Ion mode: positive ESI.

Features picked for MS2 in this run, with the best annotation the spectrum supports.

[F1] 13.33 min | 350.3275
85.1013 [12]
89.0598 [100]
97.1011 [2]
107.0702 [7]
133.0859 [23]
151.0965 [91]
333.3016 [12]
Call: C19H44NO4+; most likely C19H40O4 as [M+NH4]+. No structure assigned. Class: Organooxygen compounds. (p = 0.94).
Fragment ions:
- m/z 85.1013 C6H13+
- m/z 107.0702 C4H11O3+
- m/z 151.0965 C6H15O4+
- m/z 333.3016 C19H41O4+ (NH3 lost)
Candidates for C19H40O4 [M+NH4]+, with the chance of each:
- 50% 2-[2-(2-tridecoxyethoxy)ethoxy]ethanol, CCCCCCCCCCCCCOCCOCCOCCO
- 9% 2-[2-(2-tridecan-2-yloxyethoxy)ethoxy]ethanol, CCCCCCCCCCCC(C)OCCOCCOCCO
- 41% not listed

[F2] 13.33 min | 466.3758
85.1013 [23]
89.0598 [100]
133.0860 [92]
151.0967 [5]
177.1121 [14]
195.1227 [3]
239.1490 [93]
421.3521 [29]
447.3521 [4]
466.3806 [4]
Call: C24H52NO7+; most likely C24H48O7 as [M+NH4]+. No structure assigned. (p = 0.96).
Fragment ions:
- m/z 85.1013 C6H13+
- m/z 151.0967 C6H15O4+
- m/z 239.1490 C10H23O6+
- m/z 421.3521 C23H49O6+ (CH3NO lost)

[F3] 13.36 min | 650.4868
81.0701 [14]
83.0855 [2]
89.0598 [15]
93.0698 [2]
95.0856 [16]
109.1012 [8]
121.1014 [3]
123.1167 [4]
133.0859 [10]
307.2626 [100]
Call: C34H68NO10+; most likely C34H64O10 as [M+NH4]+. No structure assigned. (p = 0.94).
Fragment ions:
- m/z 81.0701 C6H9+
- m/z 95.0856 C7H11+
- m/z 109.1012 C8H13+
- m/z 123.1167 C9H15+
- m/z 307.2626 C20H35O2+
Candidates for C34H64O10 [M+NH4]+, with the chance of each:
- 19% CCCCCC=CCC=CCCCCCCCC(=O)OCCOCCOCCOCCOCCOCCOCCOCCO (in silico)
- 81% not listed

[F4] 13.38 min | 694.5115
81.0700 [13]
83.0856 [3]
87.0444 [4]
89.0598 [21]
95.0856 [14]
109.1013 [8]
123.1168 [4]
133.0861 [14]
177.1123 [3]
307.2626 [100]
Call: C36H72NO11+; most likely C36H68O11 as [M+NH4]+. No structure assigned. Class: Fatty Acyls. (p = 0.93).
Fragment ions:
- m/z 81.0700 C6H9+
- m/z 89.0598 C4H9O2+
- m/z 95.0856 C7H11+
- m/z 109.1013 C8H13+
- m/z 133.0861 C6H13O3+
- m/z 307.2626 C20H35O2+
Candidates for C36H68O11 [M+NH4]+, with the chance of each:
- 22% CCCCCC=CCC=CCCCCCCCC(=O)OCCOCCOCCOCCOCCOCCOCCOCCOCCO (in silico)
- 78% not listed

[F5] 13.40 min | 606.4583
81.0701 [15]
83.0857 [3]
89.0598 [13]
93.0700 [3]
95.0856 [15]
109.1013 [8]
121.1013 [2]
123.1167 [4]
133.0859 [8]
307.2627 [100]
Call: C32H64NO9+; most likely C32H60O9 as [M+NH4]+. No structure assigned. (p = 0.90).
Fragment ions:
- m/z 81.0701 C6H9+
- m/z 95.0856 C7H11+
- m/z 109.1013 C8H13+
- m/z 123.1167 C9H15+
- m/z 307.2627 C20H35O2+
Candidates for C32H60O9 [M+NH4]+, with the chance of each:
- 18% CCCCCC=CCC=CCCCCCCCC(=O)OCCOCCOCCOCCOCCOCCOCCO (in silico)
- 82% not listed

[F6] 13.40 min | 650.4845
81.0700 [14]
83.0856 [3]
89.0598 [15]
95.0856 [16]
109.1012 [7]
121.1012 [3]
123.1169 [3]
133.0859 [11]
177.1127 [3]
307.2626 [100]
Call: C34H68NO10+; most likely C34H64O10 as [M+NH4]+. No structure assigned. Class: Fatty Acyls. (p = 0.94).
Fragment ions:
- m/z 81.0700 C6H9+
- m/z 95.0856 C7H11+
- m/z 109.1012 C8H13+
- m/z 307.2626 C20H35O2+
Candidates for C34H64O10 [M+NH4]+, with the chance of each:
- 19% CCCCCC=CCC=CCCCCCCCC(=O)OCCOCCOCCOCCOCCOCCOCCOCCO (in silico)
- 81% not listed

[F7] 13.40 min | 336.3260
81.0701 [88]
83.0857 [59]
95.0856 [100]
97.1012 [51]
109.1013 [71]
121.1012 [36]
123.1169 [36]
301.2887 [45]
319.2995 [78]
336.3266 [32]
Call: C22H42NO+; most likely C22H41NO as [M+H]+. No structure assigned. (p = 0.95).
Fragment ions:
- m/z 81.0701 C6H9+
- m/z 83.0857 C6H11+
- m/z 95.0856 C7H11+
- m/z 97.1012 C7H13+
- m/z 109.1013 C8H13+
- m/z 121.1012 C9H13+
- m/z 123.1169 C9H15+
- m/z 301.2887 C22H37+ (H2O + NH3 lost)
- m/z 319.2995 C22H39O+ (NH3 lost)
- m/z 336.3266 C22H42NO+ precursor

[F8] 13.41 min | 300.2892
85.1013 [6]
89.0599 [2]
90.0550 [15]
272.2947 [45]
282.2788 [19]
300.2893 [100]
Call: C18H38NO2+; most likely C18H37NO2 as [M+H]+. No structure assigned. (p = 0.98).
Fragment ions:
- m/z 85.1013 C6H13+
- m/z 90.0550 C3H8NO2+
- m/z 272.2947 C17H38NO+ (CO lost)
- m/z 282.2788 C18H36NO+ (H2O lost)
- m/z 300.2893 C18H38NO2+ precursor

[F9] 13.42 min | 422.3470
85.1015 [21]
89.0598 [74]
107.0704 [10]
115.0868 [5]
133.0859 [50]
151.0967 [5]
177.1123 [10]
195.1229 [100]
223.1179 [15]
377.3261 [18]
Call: C22H48NO6+; most likely C22H44O6 as [M+NH4]+. No structure assigned. (p = 0.94).
Fragment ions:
- m/z 85.1015 C6H13+
- m/z 107.0704 C4H11O3+
- m/z 151.0967 C6H15O4+
- m/z 195.1229 C8H19O5+
- m/z 223.1179 C9H19O6+
- m/z 377.3261 C21H45O5+ (CH3NO lost)
Candidates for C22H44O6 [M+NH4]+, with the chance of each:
- 12% CCCCCCCCCCCCCOCCOCCOCCOCCOC=O (in silico)
- 88% not listed

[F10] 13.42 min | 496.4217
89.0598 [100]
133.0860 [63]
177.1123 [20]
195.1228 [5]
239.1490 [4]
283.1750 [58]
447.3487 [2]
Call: C26H58NO7+; most likely C26H54O7 as [M+NH4]+. No structure assigned. (p = 0.92).
Fragment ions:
- m/z 195.1228 C8H19O5+
- m/z 283.1750 C12H27O7+
Candidates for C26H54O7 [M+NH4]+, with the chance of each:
- 30% 3,6,9,12,15,18-Hexaoxadotriacontan-1-ol, CCCCCCCCCCCCCCOCCOCCOCCOCCOCCOCCO
- 7% CCCCCCCCCCCCC(C)OCCOCCOCCOCCOCCOCCO (in silico)
- 63% not listed

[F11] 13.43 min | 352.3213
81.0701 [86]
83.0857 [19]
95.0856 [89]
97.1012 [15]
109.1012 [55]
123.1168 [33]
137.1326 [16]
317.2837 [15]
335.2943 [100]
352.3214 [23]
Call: The ion is C22H42NO2+. May be an in-source fragment. (p = 1.00).
Fragment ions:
- m/z 81.0701 C6H9+
- m/z 83.0857 C6H11+
- m/z 95.0856 C7H11+
- m/z 97.1012 C7H13+
- m/z 109.1012 C8H13+
- m/z 123.1168 C9H15+
- m/z 137.1326 C10H17+
- m/z 317.2837 C22H37O+ (H2O + NH3 lost)
- m/z 335.2943 C22H39O2+ (NH3 lost)
- m/z 352.3214 C22H42NO2+ precursor

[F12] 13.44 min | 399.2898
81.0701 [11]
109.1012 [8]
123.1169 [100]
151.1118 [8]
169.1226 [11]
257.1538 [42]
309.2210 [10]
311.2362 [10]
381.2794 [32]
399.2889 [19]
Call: The ion is C26H39O3+. (p = 0.99).
Fragment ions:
- m/z 81.0701 C6H9+
- m/z 109.1012 C8H13+
- m/z 123.1169 C9H15+
- m/z 151.1118 C10H15O+
- m/z 169.1226 C10H17O2+
- m/z 257.1538 C17H21O2+
- m/z 309.2210 C22H29O+ (C4H10O2 lost)
- m/z 311.2362 C22H31O+ (C4H8O2 lost)
- m/z 381.2794 C26H37O2+ (H2O lost)
- m/z 399.2889 C26H39O3+ precursor

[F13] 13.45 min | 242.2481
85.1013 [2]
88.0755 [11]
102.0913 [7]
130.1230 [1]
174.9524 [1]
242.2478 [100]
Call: C15H32NO+; most likely C15H31NO as [M+H]+. No structure assigned. (p = 0.91).
Fragment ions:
- m/z 85.1013 C6H13+
- m/z 88.0755 C4H10NO+
- m/z 102.0913 C5H12NO+
- m/z 130.1230 C7H16NO+
- m/z 242.2478 C15H32NO+ precursor
Candidates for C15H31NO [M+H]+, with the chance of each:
- 23% Pentadecanamide, CCCCCCCCCCCCCCC(N)=O
- 6% N-tridecylacetamide, CCCCCCCCCCCCCNC(C)=O
- 3% N-(9-methyldecyl)butanamide, CCCC(=O)NCCCCCCCCC(C)C
- 68% not listed

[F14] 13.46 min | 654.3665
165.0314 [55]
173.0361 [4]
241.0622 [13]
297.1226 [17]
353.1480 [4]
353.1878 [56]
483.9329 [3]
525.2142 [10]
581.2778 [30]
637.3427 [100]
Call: Not annotated.

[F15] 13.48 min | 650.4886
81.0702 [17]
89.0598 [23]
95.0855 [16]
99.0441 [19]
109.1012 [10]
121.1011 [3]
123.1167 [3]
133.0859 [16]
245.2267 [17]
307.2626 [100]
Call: C34H68NO10+; most likely C34H64O10 as [M+NH4]+. No structure assigned. Class: Fatty Acyls. (p = 0.92).
Fragment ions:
- m/z 81.0702 C6H9+
- m/z 95.0855 C7H11+
- m/z 99.0441 C5H7O2+
- m/z 109.1012 C8H13+
- m/z 245.2267 C18H29+
- m/z 307.2626 C20H35O2+
Candidates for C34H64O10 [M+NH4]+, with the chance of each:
- 19% CCCCCC=CCC=CCCCCCCCC(=O)OCCOCCOCCOCCOCCOCCOCCOCCO (in silico)
- 81% not listed

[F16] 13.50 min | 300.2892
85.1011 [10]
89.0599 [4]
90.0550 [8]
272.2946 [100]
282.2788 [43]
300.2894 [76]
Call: C18H38NO2+; most likely C18H37NO2 as [M+H]+. No structure assigned. (p = 0.98).
Fragment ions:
- m/z 85.1011 C6H13+
- m/z 90.0550 C3H8NO2+
- m/z 272.2946 C17H38NO+ (CO lost)
- m/z 282.2788 C18H36NO+ (H2O lost)
- m/z 300.2894 C18H38NO2+ precursor

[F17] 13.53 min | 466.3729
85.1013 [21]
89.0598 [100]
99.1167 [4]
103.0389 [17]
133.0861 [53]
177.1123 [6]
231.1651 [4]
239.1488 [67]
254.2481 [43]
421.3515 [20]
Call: The ion is C24H52NO7+. Class: Carboxylic acids and derivatives. (p = 0.96).
Fragment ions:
- m/z 85.1013 C6H13+
- m/z 99.1167 C7H15+
- m/z 103.0389 C4H7O3+
- m/z 239.1488 C10H23O6+
- m/z 254.2481 C16H32NO+
- m/z 421.3515 C23H49O6+ (CH3NO lost)

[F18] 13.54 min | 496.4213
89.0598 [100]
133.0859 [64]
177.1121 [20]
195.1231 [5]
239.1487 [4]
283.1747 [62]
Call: C26H58NO7+; most likely C26H54O7 as [M+NH4]+. No structure assigned. Class: Organooxygen compounds. (p = 0.92).
Fragment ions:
- m/z 195.1231 C8H19O5+
- m/z 239.1487 C10H23O6+
- m/z 283.1747 C12H27O7+
Candidates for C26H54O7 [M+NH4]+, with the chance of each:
- 30% 3,6,9,12,15,18-Hexaoxadotriacontan-1-ol, CCCCCCCCCCCCCCOCCOCCOCCOCCOCCOCCO
- 7% CCCCCCCCCCCCC(C)OCCOCCOCCOCCOCCOCCO (in silico)
- 63% not listed

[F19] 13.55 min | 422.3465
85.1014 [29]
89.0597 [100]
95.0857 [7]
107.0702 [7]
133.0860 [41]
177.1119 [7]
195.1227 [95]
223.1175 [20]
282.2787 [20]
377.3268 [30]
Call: C22H48NO6+; most likely C22H44O6 as [M+NH4]+. No structure assigned. Class: Carboxylic acids and derivatives. (p = 0.93).
Fragment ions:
- m/z 85.1014 C6H13+
- m/z 95.0857 C7H11+
- m/z 107.0702 C4H11O3+
- m/z 195.1227 C8H19O5+
- m/z 223.1175 C9H19O6+
- m/z 377.3268 C21H45O5+ (CH3NO lost)
Candidates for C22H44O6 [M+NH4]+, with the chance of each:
- 12% CCCCCCCCCCCCCOCCOCCOCCOCCOC=O (in silico)
- 88% not listed

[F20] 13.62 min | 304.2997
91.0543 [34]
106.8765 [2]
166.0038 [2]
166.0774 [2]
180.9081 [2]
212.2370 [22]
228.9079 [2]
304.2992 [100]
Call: The ion is C21H38N+. (p = 1.00).
Fragment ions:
- m/z 91.0543 C7H7+
- m/z 212.2370 C14H30N+ (C7H8 lost)
- m/z 304.2992 C21H38N+ precursor

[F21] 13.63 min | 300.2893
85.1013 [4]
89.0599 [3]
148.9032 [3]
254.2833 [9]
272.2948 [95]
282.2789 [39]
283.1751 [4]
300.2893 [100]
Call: C18H38NO2+; most likely C18H37NO2 as [M+H]+. No structure assigned. (p = 0.96).
Fragment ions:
- m/z 254.2833 C17H36N+ (CH2O2 lost)
- m/z 272.2948 C17H38NO+ (CO lost)
- m/z 282.2789 C18H36NO+ (H2O lost)
- m/z 300.2893 C18H38NO2+ precursor

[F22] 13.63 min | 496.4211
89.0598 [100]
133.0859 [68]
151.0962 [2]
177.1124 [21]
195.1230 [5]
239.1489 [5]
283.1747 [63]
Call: C26H58NO7+; most likely C26H54O7 as [M+NH4]+. No structure assigned. Class: Organooxygen compounds. (p = 0.92).
Fragment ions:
- m/z 195.1230 C8H19O5+
- m/z 239.1489 C10H23O6+
- m/z 283.1747 C12H27O7+
Candidates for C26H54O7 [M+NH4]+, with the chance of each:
- 30% 3,6,9,12,15,18-Hexaoxadotriacontan-1-ol, CCCCCCCCCCCCCCOCCOCCOCCOCCOCCOCCO
- 7% CCCCCCCCCCCCC(C)OCCOCCOCCOCCOCCOCCO (in silico)
- 63% not listed

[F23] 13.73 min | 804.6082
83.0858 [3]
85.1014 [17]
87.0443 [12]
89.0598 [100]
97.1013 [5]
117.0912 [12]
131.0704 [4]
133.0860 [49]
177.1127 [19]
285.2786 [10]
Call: C40H86NO14+; most likely C40H82O14 as [M+NH4]+. No structure assigned. (p = 0.93).
Fragment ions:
- m/z 85.1014 C6H13+
- m/z 87.0443 C4H7O2+
- m/z 89.0598 C4H9O2+
- m/z 97.1013 C7H13+
- m/z 117.0912 C6H13O2+
- m/z 131.0704 C6H11O3+
- m/z 133.0860 C6H13O3+
- m/z 177.1127 C8H17O4+
- m/z 285.2786 C18H37O2+
Candidates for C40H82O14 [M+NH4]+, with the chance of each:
- 49% CCCCCCCCCCCCCCOCCOCCOCCOCCOCCOCCOCCOCCOCCOCCOCCOCCOCCO
- 51% not listed

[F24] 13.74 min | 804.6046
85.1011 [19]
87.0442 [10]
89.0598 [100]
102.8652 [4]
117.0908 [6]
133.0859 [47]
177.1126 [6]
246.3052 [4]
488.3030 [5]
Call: C40H86NO14+; most likely C40H82O14 as [M+NH4]+. No structure assigned. (p = 0.92).
Fragment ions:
- m/z 85.1011 C6H13+
- m/z 87.0442 C4H7O2+
- m/z 89.0598 C4H9O2+
- m/z 117.0908 C6H13O2+
- m/z 133.0859 C6H13O3+
- m/z 177.1126 C8H17O4+
Candidates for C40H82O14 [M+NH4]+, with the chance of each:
- 49% CCCCCCCCCCCCCCOCCOCCOCCOCCOCCOCCOCCOCCOCCOCCOCCOCCOCCO
- 51% not listed

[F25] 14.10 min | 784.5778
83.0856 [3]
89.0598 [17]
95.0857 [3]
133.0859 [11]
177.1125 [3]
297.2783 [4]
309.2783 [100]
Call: C40H82NO13+; most likely C40H78O13 as [M+NH4]+. No structure assigned. (p = 0.97).
Fragment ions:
- m/z 89.0598 C4H9O2+
- m/z 133.0859 C6H13O3+
- m/z 297.2783 C19H37O2+
- m/z 309.2783 C20H37O2+
Candidates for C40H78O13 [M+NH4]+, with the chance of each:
- 20% CCCCCCCCC=CCCCCCCCC(=O)OCCOCCOCCOCCOCCOCCOCCOCCOCCOCCOCCO (in silico)
- 80% not listed

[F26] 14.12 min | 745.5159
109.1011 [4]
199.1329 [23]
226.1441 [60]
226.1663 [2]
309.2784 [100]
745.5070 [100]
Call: No annotation.

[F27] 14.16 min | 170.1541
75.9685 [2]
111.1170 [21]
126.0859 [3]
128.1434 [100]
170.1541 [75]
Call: C10H20NO+; most likely C10H19NO as [M+H]+. No structure assigned. (p = 0.90).
Fragment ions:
- m/z 111.1170 C8H15+ (C2H5NO lost)
- m/z 128.1434 C8H18N+ (C2H2O lost)
- m/z 170.1541 C10H20NO+ precursor
Candidates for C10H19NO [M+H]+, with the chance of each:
- 14% 1-(azonan-1-yl)ethanone, CC(=O)N1CCCCCCCC1
- 86% not listed

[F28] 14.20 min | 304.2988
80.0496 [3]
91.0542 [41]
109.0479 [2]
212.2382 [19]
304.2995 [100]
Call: The ion is C21H38N+. Class: Benzene and substituted derivatives. (p = 1.00).
Fragment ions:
- m/z 80.0496 C5H6N+
- m/z 91.0542 C7H7+
- m/z 212.2382 C14H30N+ (C7H8 lost)
- m/z 304.2995 C21H38N+ precursor

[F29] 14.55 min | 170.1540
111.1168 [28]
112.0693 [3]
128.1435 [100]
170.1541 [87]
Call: C10H20NO+; most likely C10H19NO as [M+H]+. No structure assigned. (p = 0.90).
Fragment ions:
- m/z 111.1168 C8H15+ (C2H5NO lost)
- m/z 128.1435 C8H18N+ (C2H2O lost)
- m/z 170.1541 C10H20NO+ precursor

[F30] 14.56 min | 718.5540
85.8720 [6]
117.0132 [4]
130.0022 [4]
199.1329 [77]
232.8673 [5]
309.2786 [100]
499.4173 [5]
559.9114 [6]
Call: No annotation.
